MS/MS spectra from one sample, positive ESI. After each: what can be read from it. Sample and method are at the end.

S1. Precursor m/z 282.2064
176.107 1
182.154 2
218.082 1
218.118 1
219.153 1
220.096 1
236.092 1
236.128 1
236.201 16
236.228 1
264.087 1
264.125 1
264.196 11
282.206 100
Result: The ion is C16H28NO3+. RT = 158 s.
Peaks: 282.206 C16H28NO3+ precursor; 264.196 C16H26NO2+ loss of H2O; 236.201 C15H26NO+ loss of CH2O2; 182.154 C11H20NO+

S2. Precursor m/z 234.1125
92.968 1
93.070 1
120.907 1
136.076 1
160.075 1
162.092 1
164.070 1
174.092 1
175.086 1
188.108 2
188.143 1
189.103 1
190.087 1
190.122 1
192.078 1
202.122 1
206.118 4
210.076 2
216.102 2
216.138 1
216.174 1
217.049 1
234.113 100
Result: The ion is C13H16NO3+. RT = 165 s.
Peaks: 234.113 C13H16NO3+ precursor; 216.102 C13H14NO2+ loss of H2O; 206.118 C12H16NO2+ loss of CO; 192.078 C11H12O3+•; 190.122 C12H16NO+ loss of CO2; 190.087 C11H12NO2+ loss of C2H4O; 188.108 C12H14NO+ loss of CH2O2; 174.092 C11H12NO+ loss of C2H4O2; 164.070 C9H10NO2+ loss of C4H6O; 162.092 C10H12NO+ loss of C3H4O2; 136.076 C8H10NO+ loss of C5H6O2; 93.070 C7H9+

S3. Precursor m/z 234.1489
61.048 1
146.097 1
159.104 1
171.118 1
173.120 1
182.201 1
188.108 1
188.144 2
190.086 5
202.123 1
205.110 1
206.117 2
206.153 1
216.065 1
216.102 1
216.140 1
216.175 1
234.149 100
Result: The ion is C14H20NO2+. RT = 167 s.
Peaks: 234.149 C14H20NO2+ precursor; 216.140 C14H18NO+ loss of H2O; 205.110 C12H15NO2+•; 202.123 C13H16NO+ loss of CH4O; 190.086 C11H12NO2+ loss of C3H8; 188.144 C13H18N+ loss of CH2O2; 188.108 C12H14NO+ loss of C2H6O; 173.120 C12H15N+•; 171.118 C13H15+ loss of CH5NO2; 159.104 C11H13N+•; 146.097 C10H12N+ loss of C4H8O2

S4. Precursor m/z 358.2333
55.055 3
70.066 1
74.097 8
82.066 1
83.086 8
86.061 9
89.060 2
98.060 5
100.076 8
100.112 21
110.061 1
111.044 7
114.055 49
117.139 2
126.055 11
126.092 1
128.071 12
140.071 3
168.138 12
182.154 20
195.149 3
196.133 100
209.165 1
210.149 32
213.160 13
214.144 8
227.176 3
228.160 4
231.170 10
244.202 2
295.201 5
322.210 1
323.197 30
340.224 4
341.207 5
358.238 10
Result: C17H32N3O5+; most likely C17H31N3O5 as [M+H]+. No structure assigned. RT = 177 s.
Peaks: 358.238 C17H32N3O5+ precursor; 341.207 C17H29N2O5+ loss of NH3; 340.224 C17H30N3O4+ loss of H2O; 323.197 C17H27N2O4+ loss of H2O + NH3; 231.170 C11H23N2O3+; 214.144 C11H20NO3+; 213.160 C11H21N2O2+; 210.149 C12H20NO2+; 196.133 C11H18NO2+; 182.154 C11H20NO+; 168.138 C10H18NO+; 128.071 C6H10NO2+; 126.055 C6H8NO2+; 114.055 C5H8NO2+; 111.044 C6H7O2+; 100.112 C6H14N+; 100.076 C5H10NO+; 98.060 C5H8NO+; 86.061 C4H8NO+; 83.086 C6H11+; 74.097 C4H12N+

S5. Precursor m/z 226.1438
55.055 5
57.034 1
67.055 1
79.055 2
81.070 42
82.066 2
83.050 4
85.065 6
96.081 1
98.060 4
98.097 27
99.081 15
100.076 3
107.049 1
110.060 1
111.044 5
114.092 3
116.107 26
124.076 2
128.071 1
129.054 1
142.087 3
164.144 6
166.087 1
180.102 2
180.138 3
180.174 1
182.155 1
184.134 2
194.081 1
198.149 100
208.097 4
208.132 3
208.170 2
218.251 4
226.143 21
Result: The ion is C12H20NO3+. RT = 177 s.
Peaks: 226.143 C12H20NO3+ precursor; 198.149 C11H20NO2+ loss of CO; 164.144 C11H18N+ loss of CH2O3; 116.107 C6H14NO+; 111.044 C6H7O2+; 99.081 C6H11O+; 98.097 C6H12N+; 85.065 C5H9O+; 81.070 C6H9+; 55.055 C4H7+

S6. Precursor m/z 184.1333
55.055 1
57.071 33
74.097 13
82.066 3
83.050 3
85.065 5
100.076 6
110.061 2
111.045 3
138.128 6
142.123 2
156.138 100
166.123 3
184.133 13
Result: The ion is C10H18NO2+. RT = 172 s.
Peaks: 184.133 C10H18NO2+ precursor; 156.138 C9H18NO+ loss of CO; 138.128 C9H16N+ loss of CH2O2; 100.076 C5H10NO+ loss of C5H8O; 85.065 C5H9O+ loss of C5H9NO; 74.097 C4H12N+; 57.071 C4H9+

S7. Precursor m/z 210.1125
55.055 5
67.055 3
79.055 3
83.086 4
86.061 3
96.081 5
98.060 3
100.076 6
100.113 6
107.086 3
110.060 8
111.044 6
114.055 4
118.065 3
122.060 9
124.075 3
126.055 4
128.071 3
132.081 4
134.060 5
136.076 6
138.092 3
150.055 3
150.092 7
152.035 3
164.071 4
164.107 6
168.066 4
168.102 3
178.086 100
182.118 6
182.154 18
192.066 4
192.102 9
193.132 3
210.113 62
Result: The ion is C11H16NO3+. RT = 165 s.
Peaks: 210.113 C11H16NO3+ precursor; 192.102 C11H14NO2+ loss of H2O; 182.118 C10H16NO2+ loss of CO; 178.086 C10H12NO2+ loss of CH4O; 164.107 C10H14NO+ loss of CH2O2; 164.071 C9H10NO2+ loss of C2H6O; 150.092 C9H12NO+ loss of C2H4O2; 136.076 C8H10NO+ loss of C3H6O2; 134.060 C8H8NO+ loss of C3H8O2; 122.060 C7H8NO+ loss of C4H8O2; 114.055 C5H8NO2+ loss of C6H8O; 111.044 C6H7O2+ loss of C5H9NO; 110.060 C6H8NO+; 100.076 C5H10NO+; 96.081 C6H10N+; 83.086 C6H11+; 55.055 C4H7+

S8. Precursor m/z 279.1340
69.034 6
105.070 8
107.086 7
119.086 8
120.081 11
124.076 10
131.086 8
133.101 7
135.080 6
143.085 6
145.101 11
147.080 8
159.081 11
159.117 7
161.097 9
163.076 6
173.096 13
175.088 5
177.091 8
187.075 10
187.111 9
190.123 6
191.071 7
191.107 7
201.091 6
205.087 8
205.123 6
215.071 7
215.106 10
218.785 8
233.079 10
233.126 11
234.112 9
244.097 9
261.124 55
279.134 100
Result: Best ion formula, uncertain: C14H19N2O4+. RT = 171 s.
Peaks: 279.134 C14H19N2O4+ precursor; 261.124 C14H17N2O3+ loss of H2O; 244.097 C14H14NO3+ loss of H2O + NH3; 215.071 C13H11O3+ loss of CH8N2O; 205.123 C13H17O2+ loss of CH2N2O2; 205.087 C12H13O3+ loss of C2H6N2O; 201.091 C13H13O2+ loss of CH6N2O2; 191.107 C12H15O2+ loss of C2H4N2O2; 191.071 C11H11O3+ loss of C3H8N2O; 190.123 C12H16NO+ loss of C2H3NO3; 177.091 C11H13O2+; 175.088 C10H11N2O+; 173.096 C12H13O+; 163.076 C10H11O2+; 161.097 C11H13O+; 159.117 C12H15+; 159.081 C11H11O+; 147.080 C10H11O+; 145.101 C11H13+; 143.085 C11H11+; 135.080 C9H11O+; 133.101 C10H13+; 131.086 C10H11+; 124.076 C7H10NO+; 120.081 C8H10N+; 119.086 C9H11+; 107.086 C8H11+; 105.070 C8H9+; 69.034 C4H5O+

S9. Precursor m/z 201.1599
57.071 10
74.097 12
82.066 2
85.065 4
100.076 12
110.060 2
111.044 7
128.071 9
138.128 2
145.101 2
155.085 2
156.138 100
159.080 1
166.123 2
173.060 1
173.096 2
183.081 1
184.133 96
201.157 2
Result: The ion is C10H21N2O2+. Likely class: Fatty Acyls. RT = 173 s.
Peaks: 184.133 C10H18NO2+ loss of NH3; 156.138 C9H18NO+ loss of CH3NO; 128.071 C6H10NO2+ loss of C4H11N; 100.076 C5H10NO+; 74.097 C4H12N+; 57.071 C4H9+

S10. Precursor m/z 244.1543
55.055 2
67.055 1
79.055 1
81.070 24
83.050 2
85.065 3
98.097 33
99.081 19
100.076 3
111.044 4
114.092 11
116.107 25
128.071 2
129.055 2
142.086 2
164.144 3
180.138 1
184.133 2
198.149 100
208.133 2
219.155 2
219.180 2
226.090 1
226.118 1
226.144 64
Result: The ion is C12H22NO4+. RT = 175 s.
Peaks: 226.144 C12H20NO3+ loss of H2O; 198.149 C11H20NO2+ loss of CH2O2; 116.107 C6H14NO+; 114.092 C6H12NO+; 111.044 C6H7O2+; 99.081 C6H11O+; 98.097 C6H12N+; 81.070 C6H9+

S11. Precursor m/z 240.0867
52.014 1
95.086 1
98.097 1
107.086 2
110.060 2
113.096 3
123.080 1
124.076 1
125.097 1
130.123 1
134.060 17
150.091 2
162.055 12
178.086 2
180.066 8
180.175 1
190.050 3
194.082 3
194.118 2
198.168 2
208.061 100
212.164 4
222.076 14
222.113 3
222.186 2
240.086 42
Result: C11H14NO5+; most likely C11H13NO5 as [M+H]+. No structure assigned. RT = 172 s.
Peaks: 240.086 C11H14NO5+ precursor; 222.076 C11H12NO4+ loss of H2O; 208.061 C10H10NO4+ loss of CH4O; 180.066 C9H10NO3+ loss of C2H4O2; 162.055 C9H8NO2+ loss of C2H6O3; 134.060 C8H8NO+

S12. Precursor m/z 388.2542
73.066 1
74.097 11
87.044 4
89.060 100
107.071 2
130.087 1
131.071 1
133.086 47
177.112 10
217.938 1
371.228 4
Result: [M+NH4]+ of C16H34O9: Octaethylene glycol, OCCOCCOCCOCCOCCOCCOCCOCCO. Likely class: Organooxygen compounds. RT = 170 s.
Possible structures for C16H34O9 [M+NH4]+ (probability): Octaethylene glycol, OCCOCCOCCOCCOCCOCCOCCOCCO, p=0.91; none of these, p=0.09
Peaks: 177.112 C8H17O4+ (piece *CCOCCOCCOCCO); 133.086 C6H13O3+ (piece *CCOCCOCCO); 89.060 C4H9O2+ (piece *CCOCCO); 87.044 C4H7O2+

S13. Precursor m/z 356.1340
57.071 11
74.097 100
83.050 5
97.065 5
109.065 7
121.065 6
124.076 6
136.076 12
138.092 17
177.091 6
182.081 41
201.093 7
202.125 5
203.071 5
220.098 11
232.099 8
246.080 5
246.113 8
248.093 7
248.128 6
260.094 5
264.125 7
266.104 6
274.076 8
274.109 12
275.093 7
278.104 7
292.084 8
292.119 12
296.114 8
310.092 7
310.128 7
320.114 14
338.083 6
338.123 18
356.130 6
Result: C16H22NO8+; most likely C16H21NO8 as [M+H]+. No structure assigned. RT = 151 s.
Peaks: 320.114 C16H18NO6+ loss of 2 H2O; 310.092 C14H16NO7+ loss of C2H6O; 296.114 C14H18NO6+ loss of C2H4O2; 292.119 C15H18NO5+ loss of CH2O2 + H2O; 275.093 C15H15O5+ loss of CH7NO3; 274.109 C15H16NO4+ loss of CH6O4; 266.104 C13H16NO5+ loss of C3H6O3; 248.093 C13H14NO4+; 246.113 C14H16NO3+; 220.098 C12H14NO3+; 203.071 C12H11O3+; 182.081 C9H12NO3+; 177.091 C11H13O2+; 138.092 C8H12NO+; 136.076 C8H10NO+; 124.076 C7H10NO+; 121.065 C8H9O+; 109.065 C7H9O+; 97.065 C6H9O+; 83.050 C5H7O+; 74.097 C4H12N+; 57.071 C4H9+

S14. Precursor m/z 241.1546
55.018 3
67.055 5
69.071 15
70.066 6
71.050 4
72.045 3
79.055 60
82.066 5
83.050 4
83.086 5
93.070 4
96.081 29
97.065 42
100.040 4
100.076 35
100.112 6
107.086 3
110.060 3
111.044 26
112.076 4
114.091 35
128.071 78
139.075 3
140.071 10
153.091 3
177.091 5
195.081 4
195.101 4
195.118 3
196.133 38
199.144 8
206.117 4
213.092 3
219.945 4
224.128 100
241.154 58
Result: The ion is C12H21N2O3+. RT = 152 s.
Peaks: 241.154 C12H21N2O3+ precursor; 224.128 C12H18NO3+ loss of NH3; 199.144 C10H19N2O2+ loss of C2H2O; 196.133 C11H18NO2+ loss of CH3NO; 177.091 C11H13O2+ loss of CH8N2O; 140.071 C7H10NO2+; 128.071 C6H10NO2+; 114.091 C6H12NO+; 111.044 C6H7O2+; 100.112 C6H14N+; 100.076 C5H10NO+; 100.040 C4H6NO2+; 97.065 C6H9O+; 96.081 C6H10N+; 83.086 C6H11+; 83.050 C5H7O+; 82.066 C5H8N+; 79.055 C6H7+; 70.066 C4H8N+; 69.071 C5H9+; 67.055 C5H7+

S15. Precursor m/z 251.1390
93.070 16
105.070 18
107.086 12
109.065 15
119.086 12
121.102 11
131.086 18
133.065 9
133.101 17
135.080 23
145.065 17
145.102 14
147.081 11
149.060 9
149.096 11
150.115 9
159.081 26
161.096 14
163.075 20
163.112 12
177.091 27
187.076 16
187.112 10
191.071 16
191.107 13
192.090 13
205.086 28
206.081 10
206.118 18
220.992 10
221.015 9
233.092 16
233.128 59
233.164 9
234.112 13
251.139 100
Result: The ion is C13H19N2O3+. RT = 153 s.
Peaks: 251.139 C13H19N2O3+ precursor; 234.112 C13H16NO3+ loss of NH3; 233.128 C13H17N2O2+ loss of H2O; 206.118 C12H16NO2+ loss of CH3NO; 206.081 C11H12NO3+ loss of C2H7N; 205.086 C12H13O3+ loss of CH6N2; 192.090 C10H12N2O2+•; 191.107 C12H15O2+ loss of CH4N2O; 191.071 C11H11O3+ loss of C2H8N2; 187.076 C12H11O2+ loss of CH8N2O; 177.091 C11H13O2+ loss of C2H6N2O; 163.112 C11H15O+ loss of C2H4N2O2; 163.075 C10H11O2+ loss of C3H8N2O; 161.096 C11H13O+ loss of C2H6N2O2; 159.081 C11H11O+ loss of C2H8N2O2; 150.115 C9H14N2+•; 149.096 C10H13O+; 149.060 C9H9O2+; 147.081 C10H11O+; 145.102 C11H13+; 145.065 C10H9O+; 135.080 C9H11O+; 133.101 C10H13+; 133.065 C9H9O+; 131.086 C10H11+; 121.102 C9H13+; 119.086 C9H11+; 109.065 C7H9O+; 107.086 C8H11+; 105.070 C8H9+; 93.070 C7H9+

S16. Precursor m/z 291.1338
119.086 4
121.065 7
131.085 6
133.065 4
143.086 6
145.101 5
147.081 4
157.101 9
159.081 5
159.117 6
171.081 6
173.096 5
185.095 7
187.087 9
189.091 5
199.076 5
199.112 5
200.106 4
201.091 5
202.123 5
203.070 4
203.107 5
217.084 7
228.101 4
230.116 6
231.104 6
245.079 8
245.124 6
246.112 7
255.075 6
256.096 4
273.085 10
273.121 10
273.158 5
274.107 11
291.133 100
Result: The ion is C15H19N2O4+. RT = 152 s.
Peaks: 291.133 C15H19N2O4+ precursor; 274.107 C15H16NO4+ loss of NH3; 246.112 C14H16NO3+ loss of CH3NO; 203.107 C13H15O2+ loss of C2H4N2O2; 202.123 C13H16NO+ loss of C2H3NO3; 201.091 C13H13O2+ loss of C2H6N2O2; 199.112 C14H15O+ loss of CH4N2O3; 199.076 C13H11O2+ loss of C2H8N2O2; 189.091 C12H13O2+; 187.087 C11H11N2O+; 173.096 C12H13O+; 171.081 C12H11O+; 159.117 C12H15+; 159.081 C11H11O+; 157.101 C12H13+; 147.081 C10H11O+; 145.101 C11H13+; 143.086 C11H11+; 133.065 C9H9O+; 131.085 C10H11+; 121.065 C8H9O+; 119.086 C9H11+

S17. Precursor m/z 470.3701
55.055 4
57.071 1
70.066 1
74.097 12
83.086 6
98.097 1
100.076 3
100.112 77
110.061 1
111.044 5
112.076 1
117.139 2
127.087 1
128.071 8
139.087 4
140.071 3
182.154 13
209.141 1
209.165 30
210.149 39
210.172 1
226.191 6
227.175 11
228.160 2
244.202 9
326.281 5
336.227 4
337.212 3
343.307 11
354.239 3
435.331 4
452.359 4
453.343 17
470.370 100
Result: C24H48N5O4+; most likely C24H47N5O4 as [M+H]+. No structure assigned. RT = 152 s.
Peaks: 470.370 C24H48N5O4+ precursor; 453.343 C24H45N4O4+ loss of NH3; 354.239 C18H32N3O4+; 343.307 C18H39N4O2+; 326.281 C18H36N3O2+; 244.202 C12H26N3O2+; 227.175 C12H23N2O2+; 226.191 C12H24N3O+; 210.149 C12H20NO2+; 209.165 C12H21N2O+; 182.154 C11H20NO+; 139.087 C7H11N2O+; 128.071 C6H10NO2+; 111.044 C6H7O2+; 100.112 C6H14N+; 100.076 C5H10NO+; 83.086 C6H11+; 74.097 C4H12N+; 55.055 C4H7+

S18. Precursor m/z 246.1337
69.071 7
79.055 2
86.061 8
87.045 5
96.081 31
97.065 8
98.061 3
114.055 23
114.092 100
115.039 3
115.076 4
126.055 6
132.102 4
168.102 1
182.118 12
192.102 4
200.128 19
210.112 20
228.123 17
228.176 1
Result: C11H20NO5+; most likely C11H19NO5 as [M+H]+. No structure assigned. Likely class: Fatty Acyls. RT = 154 s.
Possible structures for C11H19NO5 [M+H]+ (probability): 6-(4-carboxybutanoylamino)hexanoic acid, O=C(O)CCCCCNC(=O)CCCC(=O)O (in silico), p=0.19; none of these, p=0.81
Peaks: 228.123 C11H18NO4+ loss of H2O; 210.112 C11H16NO3+ loss of 2 H2O; 200.128 C10H18NO3+ loss of CH2O2; 182.118 C10H16NO2+ loss of CH2O2 + H2O; 126.055 C6H8NO2+; 115.076 C6H11O2+; 114.092 C6H12NO+; 114.055 C5H8NO2+; 97.065 C6H9O+; 96.081 C6H10N+; 87.045 C4H7O2+; 86.061 C4H8NO+; 69.071 C5H9+

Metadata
Source given for the study: environmental samples
Instrument: Q Exactive HF
Preparation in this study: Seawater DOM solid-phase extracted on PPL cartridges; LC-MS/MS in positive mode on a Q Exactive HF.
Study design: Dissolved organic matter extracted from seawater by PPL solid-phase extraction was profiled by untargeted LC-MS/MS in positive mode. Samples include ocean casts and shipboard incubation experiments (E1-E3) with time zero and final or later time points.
This injection: material: seawater dissolved organic matter; extract: PPL solid-phase extraction; method: LC-MS/MS positive mode, Q Exactive HF; setting: incubation experiment E1
Project: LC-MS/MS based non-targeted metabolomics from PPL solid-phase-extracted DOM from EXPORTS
